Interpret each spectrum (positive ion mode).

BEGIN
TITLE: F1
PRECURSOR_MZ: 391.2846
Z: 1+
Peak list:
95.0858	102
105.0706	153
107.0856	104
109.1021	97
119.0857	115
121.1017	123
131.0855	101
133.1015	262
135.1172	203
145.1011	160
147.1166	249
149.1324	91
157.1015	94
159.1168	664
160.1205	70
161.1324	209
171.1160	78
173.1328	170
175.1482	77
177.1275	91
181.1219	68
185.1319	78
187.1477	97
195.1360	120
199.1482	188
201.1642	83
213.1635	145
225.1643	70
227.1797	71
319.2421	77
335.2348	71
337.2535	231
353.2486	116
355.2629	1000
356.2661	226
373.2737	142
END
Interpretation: C24H39O4+; most likely C24H38O4 as [M+H]+. No structure assigned. (p = 0.81). RT 5.3 min.
Chance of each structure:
- 0.16 CC(CCC(=O)O)C1CCC2C3CC(=O)C4CC(O)CCC4(C)C3CCC12C as [M+H]+
- 0.06 3beta,7beta-Dihydroxychol-5-en-24-oic Acid, CC(CCC(=O)O)C1CCC2C3C(O)C=C4CC(O)CCC4(C)C3CCC12C as [M+H]+
- 0.04 Muricholic acid, CC(CCC(=O)O)C1CCC2C3C(O)C(O)C4CC(O)CCC4(C)C3CCC12C as [M+H-H2O]+
- 0.04 12alpha-hydroxy-3-oxo-5beta-cholan-24-oate, CC(CCC(=O)O)C1CCC2C3CCC4CC(=O)CCC4(C)C3CC(O)C12C as [M+H]+
- 0.70 not listed

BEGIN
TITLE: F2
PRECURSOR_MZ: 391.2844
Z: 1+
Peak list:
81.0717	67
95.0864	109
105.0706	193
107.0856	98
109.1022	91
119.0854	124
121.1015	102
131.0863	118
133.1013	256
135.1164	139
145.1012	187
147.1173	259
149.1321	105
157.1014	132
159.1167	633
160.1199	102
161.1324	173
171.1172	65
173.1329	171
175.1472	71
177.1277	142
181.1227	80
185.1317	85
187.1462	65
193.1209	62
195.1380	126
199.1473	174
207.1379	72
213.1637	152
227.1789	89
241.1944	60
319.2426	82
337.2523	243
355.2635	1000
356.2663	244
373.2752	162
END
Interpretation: C24H39O4+; most likely C24H38O4 as [M+H]+. No structure assigned. (p = 0.81). RT 5.3 min.
Chance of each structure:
- 0.16 CC(CCC(=O)O)C1CCC2C3CC(=O)C4CC(O)CCC4(C)C3CCC12C as [M+H]+
- 0.06 3beta,7beta-Dihydroxychol-5-en-24-oic Acid, CC(CCC(=O)O)C1CCC2C3C(O)C=C4CC(O)CCC4(C)C3CCC12C as [M+H]+
- 0.04 Muricholic acid, CC(CCC(=O)O)C1CCC2C3C(O)C(O)C4CC(O)CCC4(C)C3CCC12C as [M+H-H2O]+
- 0.04 12alpha-hydroxy-3-oxo-5beta-cholan-24-oate, CC(CCC(=O)O)C1CCC2C3CCC4CC(=O)CCC4(C)C3CC(O)C12C as [M+H]+
- 0.70 not listed

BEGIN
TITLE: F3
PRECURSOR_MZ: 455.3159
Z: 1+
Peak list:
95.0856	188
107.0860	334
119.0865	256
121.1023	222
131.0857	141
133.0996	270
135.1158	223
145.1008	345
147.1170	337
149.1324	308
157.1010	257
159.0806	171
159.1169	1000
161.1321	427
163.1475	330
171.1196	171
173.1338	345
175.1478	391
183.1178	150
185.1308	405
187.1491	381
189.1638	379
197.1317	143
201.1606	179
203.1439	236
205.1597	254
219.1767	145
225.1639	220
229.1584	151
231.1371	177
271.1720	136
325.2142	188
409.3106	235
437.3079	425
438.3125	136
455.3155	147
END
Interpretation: Composition C29H43O4+; not identified further. (p = 0.99). RT 5.5 min.

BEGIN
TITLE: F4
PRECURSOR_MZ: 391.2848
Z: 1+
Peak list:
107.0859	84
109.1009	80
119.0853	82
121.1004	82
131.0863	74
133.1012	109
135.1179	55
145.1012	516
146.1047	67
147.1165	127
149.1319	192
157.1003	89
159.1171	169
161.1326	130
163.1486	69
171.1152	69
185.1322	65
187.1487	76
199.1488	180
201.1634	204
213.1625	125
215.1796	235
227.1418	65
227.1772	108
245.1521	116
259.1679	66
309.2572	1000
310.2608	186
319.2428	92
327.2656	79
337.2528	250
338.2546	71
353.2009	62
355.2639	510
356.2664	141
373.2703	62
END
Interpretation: Neutral losses: H4O2 (two waters) to 355.2639. Neutral formula C24H38O4 ([M+H]+); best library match 12-Ketolithocholic acid, SMILES CC(CCC(=O)O)C1CCC2C3CCC4CC(O)CCC4(C)C3CC(=O)C12C. Stereochemistry is not determined. RT 6.0 min.

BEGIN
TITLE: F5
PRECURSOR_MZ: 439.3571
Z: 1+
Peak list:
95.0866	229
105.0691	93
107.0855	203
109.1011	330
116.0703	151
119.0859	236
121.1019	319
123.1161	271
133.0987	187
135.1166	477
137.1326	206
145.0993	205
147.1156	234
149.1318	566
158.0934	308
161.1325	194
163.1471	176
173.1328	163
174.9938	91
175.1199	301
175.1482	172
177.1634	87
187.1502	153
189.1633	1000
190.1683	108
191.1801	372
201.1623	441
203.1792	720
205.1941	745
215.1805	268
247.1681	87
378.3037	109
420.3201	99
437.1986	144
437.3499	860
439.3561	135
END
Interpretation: Composition C30H47O2+; not identified further. (p = 1.00). RT 6.5 min.

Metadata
Sample origin: Mus musculus
Instrument: maXis
Preparation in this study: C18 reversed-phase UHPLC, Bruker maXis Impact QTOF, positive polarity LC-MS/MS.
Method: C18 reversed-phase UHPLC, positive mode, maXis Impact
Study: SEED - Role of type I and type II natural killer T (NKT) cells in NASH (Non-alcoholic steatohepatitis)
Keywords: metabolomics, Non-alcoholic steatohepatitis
